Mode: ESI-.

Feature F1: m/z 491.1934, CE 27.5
mz=58.0059, rel=6
mz=59.0139, rel=100, annotation=C2H3O2-
mz=61.9884, rel=16
mz=71.0139, rel=71, annotation=C3H3O2-
mz=72.9931, rel=8, annotation=C2HO3-
mz=85.0295, rel=12, annotation=C4H5O2-
mz=89.0246, rel=98, annotation=C3H5O3-
mz=98.0248, rel=5
mz=101.0246, rel=37, annotation=C4H5O3-
mz=109.0297, rel=12, annotation=C6H5O2-
mz=113.0246, rel=23, annotation=C5H5O3-
mz=119.0352, rel=33, annotation=C4H7O4-
mz=125.0244, rel=7, annotation=C6H5O3-
mz=150.0327, rel=5
mz=159.0453, rel=40, annotation=C10H7O2-
mz=169.0140, rel=5, annotation=C7H5O5-
mz=173.0612, rel=4, annotation=C11H9O2-
mz=179.0561, rel=4, annotation=C6H11O6-
mz=270.9893, rel=4
mz=271.0250, rel=10
mz=271.9921, rel=5
mz=272.9937, rel=12
mz=281.0820, rel=5, annotation=C17H13O4-
mz=287.0190, rel=8
mz=296.1054, rel=24, annotation=C18H16O4-•
mz=298.9839, rel=6
mz=299.9884, rel=7
mz=300.9886, rel=12
mz=301.9949, rel=5
mz=311.1292, rel=82, annotation=C19H19O4-
mz=312.1326, rel=7
mz=313.0001, rel=5
mz=314.0067, rel=8
mz=315.0083, rel=10
mz=316.0209, rel=30
mz=317.0263, rel=7
Call: Tentative composition C25H31O10-.

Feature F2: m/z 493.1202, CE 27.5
mz=125.0246, rel=59, annotation=C6H5O3-
mz=168.0065, rel=9
mz=169.0144, rel=100, annotation=C7H5O5-
mz=331.0674, rel=85, annotation=C13H15O10-
mz=332.0703, rel=5
mz=493.1210, rel=9, annotation=precursor
Call: Composition C19H25O15-; not identified further.

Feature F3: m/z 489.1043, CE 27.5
mz=243.0300, rel=5, annotation=C13H7O5-
mz=255.0301, rel=12
mz=270.9890, rel=13
mz=271.0250, rel=24
mz=298.9840, rel=14
mz=299.9915, rel=100
mz=300.0277, rel=42, annotation=C15H8O7-•
mz=300.9952, rel=7
mz=301.0347, rel=12
mz=314.0068, rel=5
mz=315.0150, rel=81
mz=316.0179, rel=6
mz=447.0946, rel=9, annotation=C21H19O11- (loss of C2H2O)
mz=489.1091, rel=9, annotation=precursor
Call: Ion C23H21O12-, likely [M-H]- of C23H22O12; structure open.

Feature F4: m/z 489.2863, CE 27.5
mz=67.0190, rel=2, annotation=C4H3O-
mz=69.0347, rel=11, annotation=C4H5O-
mz=71.0138, rel=32, annotation=C3H3O2-
mz=78.9591, rel=2
mz=83.0504, rel=2, annotation=C5H7O-
mz=93.0347, rel=1, annotation=C6H5O-
mz=95.0502, rel=2, annotation=C6H7O-
mz=107.0503, rel=4, annotation=C7H7O-
mz=109.0296, rel=1, annotation=C6H5O2-
mz=293.2124, rel=3, annotation=C18H29O3-
mz=315.2337, rel=2, annotation=C21H31O2-
mz=331.2279, rel=1, annotation=C21H31O3-
mz=333.2429, rel=2
mz=339.2332, rel=2, annotation=C23H31O2-
mz=357.2430, rel=2, annotation=C23H33O3-
mz=371.2586, rel=2, annotation=C24H35O3-
mz=373.2749, rel=8, annotation=C24H37O3-
mz=383.2592, rel=2, annotation=C25H35O3-
mz=401.2699, rel=10, annotation=C25H37O4- (loss of C3H4O3)
mz=402.2724, rel=1
mz=409.2742, rel=1, annotation=C27H37O3- (loss of CH4O4)
mz=427.2852, rel=6, annotation=C27H39O4- (loss of CH2O3)
mz=445.2975, rel=3, annotation=C27H41O5- (loss of CO2)
mz=489.2859, rel=100, annotation=precursor
Call: Ion C28H41O7-, likely [M-H]- of C28H42O7; structure open.

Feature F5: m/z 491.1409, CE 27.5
mz=69.0567, rel=10
mz=81.0347, rel=6, annotation=C5H5O-
mz=83.0139, rel=5, annotation=C4H3O2-
mz=95.0503, rel=9, annotation=C6H7O-
mz=123.0454, rel=9, annotation=C7H7O2-
mz=125.0246, rel=21, annotation=C6H5O3-
mz=137.0609, rel=11, annotation=C8H9O2-
mz=165.0562, rel=6, annotation=C9H9O3-
mz=167.0353, rel=30, annotation=C8H7O4-
mz=169.0142, rel=11, annotation=C7H5O5-
mz=179.0356, rel=5, annotation=C9H7O4-
mz=191.0354, rel=9, annotation=C10H7O4-
mz=205.0507, rel=4, annotation=C11H9O4-
mz=209.0457, rel=100, annotation=C10H9O5-
mz=210.0490, rel=5
mz=233.0457, rel=22, annotation=C12H9O5-
mz=371.0985, rel=80, annotation=C16H19O10-
mz=372.1034, rel=6
mz=491.1393, rel=7, annotation=precursor
Call: Composition C20H27O14-; not identified further.

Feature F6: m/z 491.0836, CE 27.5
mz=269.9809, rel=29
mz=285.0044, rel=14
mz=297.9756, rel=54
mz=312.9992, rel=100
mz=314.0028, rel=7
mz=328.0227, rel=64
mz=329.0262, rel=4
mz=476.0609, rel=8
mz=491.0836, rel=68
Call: Ion C22H19O13-, likely [M-H]- of C22H20O13; structure open. Likely class: Tannins.
Chance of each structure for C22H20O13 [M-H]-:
- 3,3'-Di-O-Methylellagic Acid 4'-Glucoside, COc1c(O)cc2c(=O)oc3c(OC)c(OC4OC(CO)C(O)C(O)C4O)cc4c(=O)oc1c2c34, p=0.20
- COc1cc2c(=O)oc3c(OC)c(OC4OC(CO)C(O)C(O)C4O)cc4c(=O)oc(c1O)c2c34 (in silico), p=0.03
- COc1c(O)cc2c(=O)oc3c(OC)c(OC4OC(OC)C(O)C(O)C4O)cc4c(=O)oc1c2c34, p=0.03
- not listed, p=0.74

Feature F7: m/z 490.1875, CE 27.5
mz=61.9883, rel=4
mz=69.0301, rel=5
mz=271.0250, rel=32
mz=299.0199, rel=63
mz=314.0435, rel=74, annotation=C16H10O7-•
mz=329.0669, rel=100, annotation=C17H13O7-
mz=442.1299, rel=6, annotation=C26H20NO6- (loss of C2H8O)
mz=457.1524, rel=5
mz=460.1776, rel=6, annotation=C27H26NO6- (loss of CH2O)
mz=472.1777, rel=12, annotation=C28H26NO6- (loss of H2O)
Call: Tentative composition C28H28NO7-.

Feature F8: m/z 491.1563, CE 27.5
mz=68.9699, rel=5
mz=93.0347, rel=16, annotation=C6H5O-
mz=107.0140, rel=6
mz=125.0246, rel=59, annotation=C6H5O3-
mz=137.0246, rel=7, annotation=C7H5O3-
mz=168.0066, rel=16, annotation=C7H4O5-•
mz=169.0144, rel=100, annotation=C7H5O5-
mz=491.1567, rel=7, annotation=precursor
Call: Ion C24H27O11-, likely [M-H]- of C24H28O11; structure open.

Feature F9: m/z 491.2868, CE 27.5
mz=57.0345, rel=1, annotation=C3H5O-
mz=59.0139, rel=7, annotation=C2H3O2-
mz=61.9881, rel=1
mz=69.9351, rel=2
mz=71.0139, rel=8, annotation=C3H3O2-
mz=73.0294, rel=2, annotation=C3H5O2-
mz=83.0139, rel=2, annotation=C4H3O2-
mz=85.0296, rel=3, annotation=C4H5O2-
mz=89.0246, rel=1, annotation=C3H5O3-
mz=101.0244, rel=6, annotation=C4H5O3-
mz=113.0247, rel=2, annotation=C5H5O3-
mz=125.0242, rel=2, annotation=C6H5O3-
mz=125.0974, rel=3, annotation=C8H13O-
mz=127.1126, rel=4, annotation=C8H15O-
mz=153.0197, rel=2, annotation=C7H5O4-
mz=155.1079, rel=2, annotation=C9H15O2-
mz=165.0924, rel=2, annotation=C10H13O2-
mz=169.0142, rel=2, annotation=C7H5O5-
mz=171.1030, rel=5, annotation=C9H15O3-
mz=199.0973, rel=1, annotation=C10H15O4-
mz=201.1134, rel=26, annotation=C10H17O4-
mz=202.1169, rel=1
mz=271.0255, rel=1
mz=293.2138, rel=1
mz=311.2238, rel=2, annotation=C18H31O4-
mz=316.0228, rel=4
mz=329.2332, rel=6, annotation=C18H33O5-
mz=473.2769, rel=4, annotation=C24H41O9- (loss of H2O)
mz=491.2867, rel=100, annotation=precursor
Call: Ion C24H43O10-, likely [M-H]- of C24H44O10; structure open. Likely class: Fatty Acyls.

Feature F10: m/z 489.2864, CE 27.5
mz=57.0345, rel=4, annotation=C3H5O-
mz=59.0136, rel=1, annotation=C2H3O2-
mz=67.0188, rel=2, annotation=C4H3O-
mz=69.0346, rel=21, annotation=C4H5O-
mz=71.0139, rel=33, annotation=C3H3O2-
mz=83.0504, rel=3, annotation=C5H7O-
mz=95.0138, rel=2, annotation=C5H3O2-
mz=95.0503, rel=5, annotation=C6H7O-
mz=97.0660, rel=2, annotation=C6H9O-
mz=331.2638, rel=4, annotation=C22H35O2-
mz=355.2640, rel=3, annotation=C24H35O2-
mz=357.2428, rel=3
mz=359.2593, rel=2, annotation=C23H35O3-
mz=373.2751, rel=5, annotation=C24H37O3-
mz=375.2547, rel=4, annotation=C23H35O4-
mz=383.2612, rel=2
mz=401.2694, rel=9, annotation=C25H37O4- (loss of C3H4O3)
mz=427.2853, rel=5, annotation=C27H39O4- (loss of CH2O3)
mz=445.2959, rel=1, annotation=C27H41O5- (loss of CO2)
mz=489.2862, rel=100, annotation=precursor
Call: Ion C28H41O7-, likely [M-H]- of C28H42O7; structure open.

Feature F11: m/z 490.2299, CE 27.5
mz=59.0139, rel=60, annotation=C2H3O2-
mz=61.9883, rel=39
mz=67.9974, rel=8
mz=69.0343, rel=8, annotation=C4H5O-
mz=71.0137, rel=49, annotation=C3H3O2-
mz=73.0294, rel=16, annotation=C3H5O2-
mz=75.0090, rel=8, annotation=C2H3O3-
mz=78.9192, rel=7
mz=83.0142, rel=10, annotation=C4H3O2-
mz=85.0298, rel=18, annotation=C4H5O2-
mz=89.0246, rel=34, annotation=C3H5O3-
mz=101.0244, rel=38, annotation=C4H5O3-
mz=113.0245, rel=13, annotation=C5H5O3-
mz=124.0193, rel=7
mz=125.0243, rel=26, annotation=C6H5O3-
mz=131.0353, rel=15, annotation=C5H7O4-
mz=145.0297, rel=8, annotation=C9H5O2-
mz=149.0459, rel=9, annotation=C5H9O5-
mz=161.0462, rel=16, annotation=C6H9O5-
mz=169.0149, rel=15, annotation=C7H5O5-
mz=300.9993, rel=7
mz=313.9447, rel=8
mz=315.1822, rel=18, annotation=C16H27O6-
mz=447.2234, rel=100, annotation=C21H35O10- (loss of HNCO)
mz=448.2280, rel=11
Call: Tentative composition C22H36NO11-.

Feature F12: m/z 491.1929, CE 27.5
mz=69.0194, rel=7
mz=150.0326, rel=5
mz=159.0454, rel=11, annotation=C10H7O2-
mz=160.0531, rel=33, annotation=C10H8O2-•
mz=161.0610, rel=11, annotation=C10H9O2-
mz=163.0404, rel=6, annotation=C9H7O3-
mz=164.0477, rel=4
mz=173.0609, rel=4, annotation=C11H9O2-
mz=175.0766, rel=24, annotation=C11H11O2-
mz=177.0561, rel=6, annotation=C10H9O3-
mz=178.0635, rel=10
mz=329.1397, rel=100, annotation=C19H21O5-
mz=330.1434, rel=8
mz=491.1918, rel=5, annotation=precursor
Call: Tentative composition C25H31O10-.

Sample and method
Source given for the study: Persicaria chinensis
Mass spectrometer: Q Exactive
Dataset: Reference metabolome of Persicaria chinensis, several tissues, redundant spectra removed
